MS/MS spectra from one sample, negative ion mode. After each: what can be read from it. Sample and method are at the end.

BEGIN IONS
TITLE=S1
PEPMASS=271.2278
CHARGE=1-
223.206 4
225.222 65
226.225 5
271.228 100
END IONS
Ion formula C16H31O3-; adduct and structure open. Likely class: Fatty Acyls. (p = 1.00). Collision energy 27.5.
Annotated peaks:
271.228 = C16H31O3- precursor
225.222 = C15H29O- loss of CH2O2
223.206 = C15H27O- loss of CH4O2

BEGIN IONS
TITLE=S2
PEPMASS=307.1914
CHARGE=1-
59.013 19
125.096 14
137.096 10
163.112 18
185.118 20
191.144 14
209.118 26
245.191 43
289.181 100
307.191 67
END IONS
Ion formula C18H27O4-; adduct and structure open. (p = 1.00). Collision energy 27.5.
Annotated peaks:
307.191 = C18H27O4- precursor
289.181 = C18H25O3- loss of H2O
245.191 = C17H25O- loss of CH2O3
209.118 = C12H17O3- loss of C6H10O
191.144 = C13H19O- loss of C5H8O3
185.118 = C10H17O3- loss of C8H10O
163.112 = C11H15O- loss of C7H12O3

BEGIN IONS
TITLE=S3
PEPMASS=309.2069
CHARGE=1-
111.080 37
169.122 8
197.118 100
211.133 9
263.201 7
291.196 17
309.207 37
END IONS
Ion formula C18H29O4-; adduct and structure open. (p = 1.00). Collision energy 27.5.
Annotated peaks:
309.207 = C18H29O4- precursor
291.196 = C18H27O3- loss of H2O
263.201 = C17H27O2- loss of CH2O2
211.133 = C12H19O3- loss of C6H10O
197.118 = C11H17O3- loss of C7H12O

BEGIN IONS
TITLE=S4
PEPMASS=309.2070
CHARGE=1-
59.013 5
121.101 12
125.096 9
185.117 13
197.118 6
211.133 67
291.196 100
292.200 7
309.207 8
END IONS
Ion formula C18H29O4-; adduct and structure open. Likely class: Fatty Acyls. (p = 1.00). Collision energy 27.5.
Annotated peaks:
309.207 = C18H29O4- precursor
291.196 = C18H27O3- loss of H2O
211.133 = C12H19O3- loss of C6H10O
197.118 = C11H17O3- loss of C7H12O
185.117 = C10H17O3- loss of C8H12O

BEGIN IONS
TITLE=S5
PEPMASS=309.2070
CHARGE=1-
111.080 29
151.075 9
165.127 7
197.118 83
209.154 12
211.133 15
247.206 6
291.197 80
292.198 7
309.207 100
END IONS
Ion formula C18H29O4-; adduct and structure open. (p = 1.00). Collision energy 27.5.
Annotated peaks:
309.207 = C18H29O4- precursor
291.197 = C18H27O3- loss of H2O
247.206 = C17H27O- loss of CH2O3
211.133 = C12H19O3- loss of C6H10O
209.154 = C13H21O2- loss of C5H8O2
197.118 = C11H17O3- loss of C7H12O
151.075 = C9H11O2- loss of C9H18O2

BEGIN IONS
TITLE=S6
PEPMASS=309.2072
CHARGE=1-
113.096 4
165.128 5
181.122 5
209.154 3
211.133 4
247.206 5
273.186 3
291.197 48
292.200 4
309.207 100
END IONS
Ion formula C18H29O4-; adduct and structure open. Likely class: Fatty Acyls. (p = 0.99). Collision energy 27.5.
Annotated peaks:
309.207 = C18H29O4- precursor
291.197 = C18H27O3- loss of H2O
273.186 = C18H25O2- loss of 2 H2O
247.206 = C17H27O- loss of CH2O3
211.133 = C12H19O3- loss of C6H10O
209.154 = C13H21O2- loss of C5H8O2
181.122 = C11H17O2- loss of C7H12O2

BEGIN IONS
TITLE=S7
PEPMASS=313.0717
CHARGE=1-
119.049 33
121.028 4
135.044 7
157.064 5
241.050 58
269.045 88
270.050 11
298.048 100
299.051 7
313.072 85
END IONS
Ion C17H13O6-, likely [M-H]- of C17H14O6; structure open. Likely class: Flavonoids. (p = 0.99). Collision energy 27.5.
Annotated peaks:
313.072 = C17H13O6- precursor
298.048 = C16H10O6-•
269.045 = C15H9O5- loss of C2H4O
241.050 = C14H9O4- loss of C3H4O2
Ranked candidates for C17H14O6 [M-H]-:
COc1c(-c2ccc(C)c(O)c2)oc2cc(O)cc(O)c2c1=O: 0.14
COc1c(-c2ccc(O)c(O)c2)oc2cc(O)cc(C)c2c1=O: 0.06
Platanin 3-methyl ether, COc1c(-c2ccccc2)oc2c(O)c(O)c(C)c(O)c2c1=O: 0.04
5,7,4'-Trihydroxy-3-methoxy-6-methylflavone, COc1c(-c2ccc(O)cc2)oc2cc(O)c(C)c(O)c2c1=O: 0.04
not listed: 0.72

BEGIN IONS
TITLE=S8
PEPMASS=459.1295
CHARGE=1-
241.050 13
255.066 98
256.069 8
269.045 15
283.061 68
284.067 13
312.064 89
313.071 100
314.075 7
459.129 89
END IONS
Ion C23H23O10-, likely [M-H]- of C23H24O10; structure open. Likely class: Flavonoids. (p = 1.00). Collision energy 27.5.
Annotated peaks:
459.129 = C23H23O10- precursor
313.071 = C17H13O6- loss of C6H10O4
312.064 = C17H12O6-•
283.061 = C16H11O5- loss of C7H12O5
269.045 = C15H9O5- loss of C8H14O5
255.066 = C15H11O4-
241.050 = C14H9O4-
Ranked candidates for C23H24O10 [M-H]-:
Cc1c(O)c(C)c2oc(-c3ccc(O)cc3)c(OC3OC(C)C(O)C(O)C3O)c(=O)c2c1O: 0.44
not listed: 0.56

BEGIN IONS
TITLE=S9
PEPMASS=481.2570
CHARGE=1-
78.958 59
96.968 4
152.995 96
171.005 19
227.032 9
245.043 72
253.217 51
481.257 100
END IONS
LPG 16:1, C22H43O9P, [M-H]-; lysophosphatidylglycerol by its class-specific fragments. Collision energy 27.5.
Annotated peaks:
481.257 = C22H42O9P- precursor
253.217 = C16H29O2-
245.043 = C6H14O8P-
227.032 = C6H12O7P-
171.005 = C3H8O6P-
152.995 = C3H6O5P-

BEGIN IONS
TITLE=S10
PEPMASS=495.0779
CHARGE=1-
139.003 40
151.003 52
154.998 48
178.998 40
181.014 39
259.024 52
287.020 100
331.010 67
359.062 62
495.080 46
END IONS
Ion C21H19O14-, likely [M-H]- of C21H20O14; structure open. (p = 0.94). Collision energy 27.5.
Annotated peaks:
495.080 = C21H19O14- precursor
359.062 = C14H15O11- loss of C7H4O3
259.024 = C13H7O6-
181.014 = C8H5O5-

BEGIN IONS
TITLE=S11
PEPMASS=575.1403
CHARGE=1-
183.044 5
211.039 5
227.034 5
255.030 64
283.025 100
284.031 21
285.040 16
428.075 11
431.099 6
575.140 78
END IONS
Ion C27H27O14-, likely [M-H]- of C27H28O14; structure open. Likely class: Flavonoids. (p = 0.99). Collision energy 27.5.
Annotated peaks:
575.140 = C27H27O14- precursor
431.099 = C21H19O10- loss of C6H8O4
428.075 = C21H16O10-•
285.040 = C15H9O6-
227.034 = C13H7O4-
211.039 = C13H7O3-
183.044 = C12H7O2-

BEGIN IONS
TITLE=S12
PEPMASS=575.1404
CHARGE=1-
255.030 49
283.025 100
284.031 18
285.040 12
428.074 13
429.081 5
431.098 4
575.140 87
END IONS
Ion C27H27O14-, likely [M-H]- of C27H28O14; structure open. Likely class: Flavonoids. (p = 0.99). Collision energy 27.5.
Annotated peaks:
575.140 = C27H27O14- precursor
431.098 = C21H19O10- loss of C6H8O4
428.074 = C21H16O10-•
285.040 = C15H9O6-

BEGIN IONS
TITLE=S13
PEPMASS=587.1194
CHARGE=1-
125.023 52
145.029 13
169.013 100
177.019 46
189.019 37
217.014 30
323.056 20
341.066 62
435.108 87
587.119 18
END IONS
Ion C31H23O12-, likely [M-H]- of C31H24O12; structure open. (p = 0.94). Collision energy 27.5.
Annotated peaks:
587.119 = C31H23O12- precursor
435.108 = C24H19O8- loss of C7H4O4
341.066 = C18H13O7-
323.056 = C18H11O6-
177.019 = C9H5O4-
169.013 = C7H5O5-
145.029 = C9H5O2-

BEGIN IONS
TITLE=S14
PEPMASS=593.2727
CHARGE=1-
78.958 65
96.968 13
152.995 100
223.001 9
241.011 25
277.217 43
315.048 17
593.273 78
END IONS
[M-H]- of LPI 18:3, C27H47O12P (rule-based lipid annotation). Double-bond position and branching are not determined. Collision energy 27.5.
Annotated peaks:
593.273 = C27H46O12P- precursor
315.048 = C9H16O10P-
277.217 = C18H29O2-
241.011 = C6H10O8P-
223.001 = C6H8O7P-

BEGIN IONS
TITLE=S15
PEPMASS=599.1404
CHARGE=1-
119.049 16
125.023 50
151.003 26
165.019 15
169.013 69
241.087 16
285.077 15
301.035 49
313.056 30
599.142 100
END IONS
Ion formula C29H27O14-; adduct and structure open. (p = 1.00). Collision energy 27.5.
Annotated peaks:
599.142 = C29H27O14- precursor
313.056 = C13H13O9-
301.035 = C15H9O7-
285.077 = C16H13O5-
241.087 = C15H13O3-
169.013 = C7H5O5-
165.019 = C8H5O4-

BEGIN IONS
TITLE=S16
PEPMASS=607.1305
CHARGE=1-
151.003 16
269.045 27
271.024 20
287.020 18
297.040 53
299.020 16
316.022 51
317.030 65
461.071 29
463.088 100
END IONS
Ion C27H27O16-, likely [M-H]- of C27H28O16; structure open. Likely class: Flavonoids. (p = 0.97). Collision energy 27.5.
Annotated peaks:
463.088 = C21H19O12- loss of C6H8O4
317.030 = C15H9O8-
316.022 = C15H8O8-•
297.040 = C16H9O6-
269.045 = C15H9O5-

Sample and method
Organism listed for the study: Cheniella glauca
Mass spectrometer: Q Exactive
Project: Reference metabolome of Cheniella glauca, several tissues, redundant spectra removed
